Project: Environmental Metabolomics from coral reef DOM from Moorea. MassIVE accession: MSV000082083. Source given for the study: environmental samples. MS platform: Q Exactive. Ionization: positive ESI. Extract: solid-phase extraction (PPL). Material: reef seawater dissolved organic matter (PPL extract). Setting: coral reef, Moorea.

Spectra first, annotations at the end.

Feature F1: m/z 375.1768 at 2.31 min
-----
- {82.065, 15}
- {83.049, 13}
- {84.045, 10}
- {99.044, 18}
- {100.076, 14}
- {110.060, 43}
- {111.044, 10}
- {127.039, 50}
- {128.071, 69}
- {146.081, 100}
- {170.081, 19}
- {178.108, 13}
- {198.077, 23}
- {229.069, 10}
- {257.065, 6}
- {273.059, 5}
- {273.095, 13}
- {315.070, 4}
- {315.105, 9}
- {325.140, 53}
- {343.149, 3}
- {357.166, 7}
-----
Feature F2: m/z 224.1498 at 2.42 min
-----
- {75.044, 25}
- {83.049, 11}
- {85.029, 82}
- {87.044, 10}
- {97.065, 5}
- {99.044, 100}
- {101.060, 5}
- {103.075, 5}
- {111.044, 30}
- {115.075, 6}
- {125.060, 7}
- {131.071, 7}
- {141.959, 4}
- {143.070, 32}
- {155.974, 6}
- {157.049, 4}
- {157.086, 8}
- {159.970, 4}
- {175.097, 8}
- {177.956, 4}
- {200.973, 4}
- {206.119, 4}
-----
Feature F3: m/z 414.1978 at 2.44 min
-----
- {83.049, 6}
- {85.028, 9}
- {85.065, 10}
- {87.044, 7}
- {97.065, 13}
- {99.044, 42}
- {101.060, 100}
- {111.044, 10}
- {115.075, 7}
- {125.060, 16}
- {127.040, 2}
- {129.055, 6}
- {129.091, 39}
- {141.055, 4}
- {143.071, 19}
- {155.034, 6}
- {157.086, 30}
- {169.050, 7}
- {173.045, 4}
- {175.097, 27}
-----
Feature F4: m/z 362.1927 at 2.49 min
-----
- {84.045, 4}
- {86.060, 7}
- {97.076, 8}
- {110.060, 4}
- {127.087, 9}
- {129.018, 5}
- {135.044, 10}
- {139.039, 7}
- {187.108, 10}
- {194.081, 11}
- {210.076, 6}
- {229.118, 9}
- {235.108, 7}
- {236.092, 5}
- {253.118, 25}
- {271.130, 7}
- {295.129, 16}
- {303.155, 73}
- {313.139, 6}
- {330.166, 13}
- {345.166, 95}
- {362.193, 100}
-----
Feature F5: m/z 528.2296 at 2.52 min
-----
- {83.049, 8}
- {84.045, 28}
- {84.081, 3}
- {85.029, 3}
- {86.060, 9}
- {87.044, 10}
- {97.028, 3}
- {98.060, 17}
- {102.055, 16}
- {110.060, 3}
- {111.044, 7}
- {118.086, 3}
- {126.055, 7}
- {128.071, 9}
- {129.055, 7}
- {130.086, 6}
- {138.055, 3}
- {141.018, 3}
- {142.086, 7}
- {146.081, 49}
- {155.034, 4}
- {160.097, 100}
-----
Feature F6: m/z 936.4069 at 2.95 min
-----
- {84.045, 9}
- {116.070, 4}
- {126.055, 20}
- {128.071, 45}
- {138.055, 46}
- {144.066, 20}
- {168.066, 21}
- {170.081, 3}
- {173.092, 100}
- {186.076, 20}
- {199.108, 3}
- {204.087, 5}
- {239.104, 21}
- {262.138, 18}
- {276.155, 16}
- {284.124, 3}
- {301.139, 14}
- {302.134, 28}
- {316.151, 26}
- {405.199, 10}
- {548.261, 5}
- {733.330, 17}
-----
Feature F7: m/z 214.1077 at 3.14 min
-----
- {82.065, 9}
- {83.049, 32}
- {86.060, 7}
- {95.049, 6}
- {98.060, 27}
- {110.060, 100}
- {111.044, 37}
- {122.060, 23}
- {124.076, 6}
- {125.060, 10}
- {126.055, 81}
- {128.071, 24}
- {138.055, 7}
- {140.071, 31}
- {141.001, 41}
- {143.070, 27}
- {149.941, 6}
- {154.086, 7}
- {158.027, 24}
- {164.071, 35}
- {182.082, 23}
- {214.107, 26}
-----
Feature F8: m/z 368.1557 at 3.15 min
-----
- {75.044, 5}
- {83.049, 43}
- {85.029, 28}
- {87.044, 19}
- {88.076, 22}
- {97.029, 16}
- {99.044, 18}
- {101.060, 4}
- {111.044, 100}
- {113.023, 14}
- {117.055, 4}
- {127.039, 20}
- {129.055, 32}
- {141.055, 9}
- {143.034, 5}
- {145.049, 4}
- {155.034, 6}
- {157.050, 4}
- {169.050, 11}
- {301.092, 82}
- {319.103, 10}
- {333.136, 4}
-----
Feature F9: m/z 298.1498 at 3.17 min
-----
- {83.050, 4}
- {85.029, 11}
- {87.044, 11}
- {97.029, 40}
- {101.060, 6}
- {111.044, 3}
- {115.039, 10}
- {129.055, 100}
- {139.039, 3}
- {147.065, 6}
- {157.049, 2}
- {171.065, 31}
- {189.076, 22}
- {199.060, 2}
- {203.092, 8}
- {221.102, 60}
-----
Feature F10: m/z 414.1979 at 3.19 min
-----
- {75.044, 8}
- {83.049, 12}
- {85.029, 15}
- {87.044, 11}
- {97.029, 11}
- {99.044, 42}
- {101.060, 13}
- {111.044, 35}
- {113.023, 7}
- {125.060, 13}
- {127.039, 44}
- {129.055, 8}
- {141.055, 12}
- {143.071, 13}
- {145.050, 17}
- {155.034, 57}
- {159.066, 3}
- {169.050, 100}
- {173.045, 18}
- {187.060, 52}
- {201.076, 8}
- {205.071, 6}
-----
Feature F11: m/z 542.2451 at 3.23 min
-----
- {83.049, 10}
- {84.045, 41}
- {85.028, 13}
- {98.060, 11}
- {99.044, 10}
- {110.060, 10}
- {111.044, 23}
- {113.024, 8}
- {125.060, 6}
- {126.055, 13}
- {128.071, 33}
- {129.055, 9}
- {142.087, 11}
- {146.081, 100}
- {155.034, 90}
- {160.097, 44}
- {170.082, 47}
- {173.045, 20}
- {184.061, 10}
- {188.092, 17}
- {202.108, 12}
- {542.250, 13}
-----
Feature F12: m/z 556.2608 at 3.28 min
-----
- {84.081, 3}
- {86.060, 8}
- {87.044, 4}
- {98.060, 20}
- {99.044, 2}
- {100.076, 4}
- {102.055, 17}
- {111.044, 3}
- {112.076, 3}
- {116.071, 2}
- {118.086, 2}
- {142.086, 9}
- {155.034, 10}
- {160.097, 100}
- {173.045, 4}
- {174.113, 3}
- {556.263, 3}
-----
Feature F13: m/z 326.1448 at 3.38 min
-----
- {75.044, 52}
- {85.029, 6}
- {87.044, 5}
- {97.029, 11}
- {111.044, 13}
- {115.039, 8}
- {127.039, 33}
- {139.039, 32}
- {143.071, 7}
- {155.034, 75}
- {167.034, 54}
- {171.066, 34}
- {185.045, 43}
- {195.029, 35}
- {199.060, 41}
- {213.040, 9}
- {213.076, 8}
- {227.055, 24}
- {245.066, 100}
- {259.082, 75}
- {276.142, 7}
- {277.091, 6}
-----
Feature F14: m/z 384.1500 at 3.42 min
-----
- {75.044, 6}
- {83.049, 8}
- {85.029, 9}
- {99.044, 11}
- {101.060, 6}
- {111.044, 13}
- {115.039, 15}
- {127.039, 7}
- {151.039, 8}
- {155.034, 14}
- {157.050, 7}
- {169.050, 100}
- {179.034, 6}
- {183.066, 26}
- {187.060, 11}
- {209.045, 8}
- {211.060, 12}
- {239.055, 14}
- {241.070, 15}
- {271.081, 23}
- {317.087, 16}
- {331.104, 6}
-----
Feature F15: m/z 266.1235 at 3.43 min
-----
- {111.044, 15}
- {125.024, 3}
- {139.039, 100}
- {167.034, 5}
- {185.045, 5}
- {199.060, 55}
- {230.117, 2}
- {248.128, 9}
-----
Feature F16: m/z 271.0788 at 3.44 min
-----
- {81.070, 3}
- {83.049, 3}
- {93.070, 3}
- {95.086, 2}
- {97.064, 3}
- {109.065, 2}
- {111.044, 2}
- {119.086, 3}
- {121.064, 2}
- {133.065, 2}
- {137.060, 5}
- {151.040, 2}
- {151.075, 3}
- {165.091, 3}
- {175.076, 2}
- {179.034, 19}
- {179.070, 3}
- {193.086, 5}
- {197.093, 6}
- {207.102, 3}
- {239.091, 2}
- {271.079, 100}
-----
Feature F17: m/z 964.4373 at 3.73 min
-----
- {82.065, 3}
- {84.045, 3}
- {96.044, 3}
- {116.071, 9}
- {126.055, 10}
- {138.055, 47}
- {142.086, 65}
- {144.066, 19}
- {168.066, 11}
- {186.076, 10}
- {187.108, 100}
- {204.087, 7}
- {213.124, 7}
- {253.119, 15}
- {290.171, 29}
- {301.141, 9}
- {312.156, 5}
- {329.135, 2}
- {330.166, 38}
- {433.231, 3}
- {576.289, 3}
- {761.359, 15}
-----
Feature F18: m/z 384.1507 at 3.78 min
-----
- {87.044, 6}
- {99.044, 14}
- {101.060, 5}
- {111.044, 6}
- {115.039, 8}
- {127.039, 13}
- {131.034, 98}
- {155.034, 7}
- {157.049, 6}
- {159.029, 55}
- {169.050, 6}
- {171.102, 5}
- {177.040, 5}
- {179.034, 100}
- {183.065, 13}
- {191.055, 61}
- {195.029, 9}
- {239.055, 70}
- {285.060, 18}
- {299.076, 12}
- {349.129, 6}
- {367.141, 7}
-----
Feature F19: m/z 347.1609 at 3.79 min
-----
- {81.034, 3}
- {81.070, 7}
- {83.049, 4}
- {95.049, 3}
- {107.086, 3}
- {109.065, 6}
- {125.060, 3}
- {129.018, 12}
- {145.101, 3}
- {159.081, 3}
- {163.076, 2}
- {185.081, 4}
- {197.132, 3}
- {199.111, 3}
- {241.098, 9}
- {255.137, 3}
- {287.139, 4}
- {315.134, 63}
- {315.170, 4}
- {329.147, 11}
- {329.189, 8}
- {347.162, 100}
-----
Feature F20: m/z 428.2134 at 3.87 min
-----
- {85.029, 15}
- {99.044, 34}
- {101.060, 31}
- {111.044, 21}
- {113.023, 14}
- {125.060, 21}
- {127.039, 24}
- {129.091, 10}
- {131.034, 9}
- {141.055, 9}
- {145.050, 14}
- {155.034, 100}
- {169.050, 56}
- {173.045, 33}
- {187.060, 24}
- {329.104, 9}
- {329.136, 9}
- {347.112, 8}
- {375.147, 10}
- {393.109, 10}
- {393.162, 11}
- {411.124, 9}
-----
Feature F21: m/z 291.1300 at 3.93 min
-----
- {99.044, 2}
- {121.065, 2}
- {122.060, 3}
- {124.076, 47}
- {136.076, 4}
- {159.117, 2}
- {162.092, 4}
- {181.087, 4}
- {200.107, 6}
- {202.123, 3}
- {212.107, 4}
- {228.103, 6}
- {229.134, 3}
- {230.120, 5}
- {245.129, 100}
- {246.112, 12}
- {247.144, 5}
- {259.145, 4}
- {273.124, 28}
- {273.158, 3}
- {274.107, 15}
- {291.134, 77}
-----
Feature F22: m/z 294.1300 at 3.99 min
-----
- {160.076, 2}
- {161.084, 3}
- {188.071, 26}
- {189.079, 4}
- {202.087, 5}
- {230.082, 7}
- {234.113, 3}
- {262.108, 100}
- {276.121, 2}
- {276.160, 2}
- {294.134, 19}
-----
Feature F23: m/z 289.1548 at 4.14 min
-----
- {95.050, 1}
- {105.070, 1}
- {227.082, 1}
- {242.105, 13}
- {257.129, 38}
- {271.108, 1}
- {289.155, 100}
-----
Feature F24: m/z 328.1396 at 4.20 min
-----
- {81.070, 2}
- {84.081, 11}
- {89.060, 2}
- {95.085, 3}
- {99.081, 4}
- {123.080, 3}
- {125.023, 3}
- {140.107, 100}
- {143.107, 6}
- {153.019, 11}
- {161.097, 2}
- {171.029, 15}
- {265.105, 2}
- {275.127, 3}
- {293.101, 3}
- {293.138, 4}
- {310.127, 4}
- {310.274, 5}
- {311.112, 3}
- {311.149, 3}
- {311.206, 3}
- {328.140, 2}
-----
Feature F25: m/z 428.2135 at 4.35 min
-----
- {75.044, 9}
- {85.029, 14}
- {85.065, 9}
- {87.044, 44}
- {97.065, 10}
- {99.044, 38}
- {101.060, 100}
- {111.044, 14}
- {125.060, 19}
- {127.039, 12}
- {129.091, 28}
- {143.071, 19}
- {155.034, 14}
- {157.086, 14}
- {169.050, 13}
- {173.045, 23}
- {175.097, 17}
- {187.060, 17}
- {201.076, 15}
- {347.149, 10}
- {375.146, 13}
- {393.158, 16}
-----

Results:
F1 (375.1768): Likely formula C16H26N2O8 ([M+H]+, ion C16H27N2O8+).
F2 (224.1498): Likely formula C9H18O5 ([M+NH4]+, ion C9H22NO5+). Likely class: Organooxygen compounds.
F3 (414.1978): Likely formula C16H28O11 ([M+NH4]+, ion C16H32NO11+).
F4 (362.1927): Composition C15H28N3O7+; not identified further.
F5 (528.2296): Ion formula probably C21H38NO14+.
F6 (936.4069): Level 4: C38H61N7O20 | [M+H]+.
F7 (214.1077): Composition C10H16NO4+; not identified further.
F8 (368.1557): Composition C14H26NO10+; not identified further.
F9 (298.1498): Likely formula C11H20O8 ([M+NH4]+, ion C11H24NO8+).
F10 (414.1979): Likely formula C16H28O11 ([M+NH4]+, ion C16H32NO11+). Likely class: Organooxygen compounds.
F11 (542.2451): Composition C22H40NO14+; not identified further. Likely class: Organooxygen compounds.
F12 (556.2608): Precursor ion composition C23H42NO14+; no structure assigned.
F13 (326.1448): Likely formula C12H20O9 ([M+NH4]+, ion C12H24NO9+).
F14 (384.1500): Likely formula C14H22O11 ([M+NH4]+, ion C14H26NO11+).
F15 (266.1235): Likely formula C10H16O7 ([M+NH4]+, ion C10H20NO7+).
F16 (271.0788): Composition C10H16NaO7+; not identified further. Another ion of the same compound would help confirm this.
F17 (964.4373): Likely formula C40H65N7O20 ([M+H]+, ion C40H66N7O20+).
F18 (384.1507): Likely formula C14H22O11 ([M+NH4]+, ion C14H26NO11+).
F19 (347.1609): Ion formula probably C18H23N2O5+.
F20 (428.2134): Likely formula C17H30O11 ([M+NH4]+, ion C17H34NO11+). Likely class: Organooxygen compounds.
F21 (291.1300): No confident match or formula.
F22 (294.1300): No annotation.
F23 (289.1548): Ion formula probably C16H21N2O3+. Another ion of the same compound would help confirm this.
F24 (328.1396): Composition C15H22NO7+; not identified further.
F25 (428.2135): Likely formula C17H30O11 ([M+NH4]+, ion C17H34NO11+).
